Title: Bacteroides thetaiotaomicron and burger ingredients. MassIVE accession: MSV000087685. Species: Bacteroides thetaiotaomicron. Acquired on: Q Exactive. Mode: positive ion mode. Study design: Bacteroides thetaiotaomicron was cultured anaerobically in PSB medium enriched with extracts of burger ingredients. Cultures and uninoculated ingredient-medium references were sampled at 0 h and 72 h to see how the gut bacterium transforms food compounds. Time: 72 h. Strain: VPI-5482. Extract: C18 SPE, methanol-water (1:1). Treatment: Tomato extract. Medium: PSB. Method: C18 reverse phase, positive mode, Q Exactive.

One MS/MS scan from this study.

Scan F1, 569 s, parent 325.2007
67.055/52.1 "C5H7+",71.050/35.3 "C4H7O+",71.086/29.5 "C5H11+",81.070/21.9 "C6H9+",91.054/14.5 "C7H7+",93.070/21.5 "C7H9+",95.086/39.0 "C7H11+",97.065/28.6 "C6H9O+",
99.080/17.4 "C6H11O+",109.101/100.0 "C8H13+",119.086/36.2 "C9H11+",123.080/16.7 "C8H11O+",137.096/50.4 "C9H13O+",151.075/15.3 "C9H11O2+",151.112/18.0 "C10H15O+",155.107/41.0 "C9H15O2+",
173.117/51.5 "C9H17O3+",209.154/24.7 "C13H21O2+",275.201/14.6,289.180/17.2 "C18H25O3+ (2 H2O lost)",293.211/26.3,307.227/27.9

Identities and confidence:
F1 (325.2007): Composition C18H29O5+; not identified further.
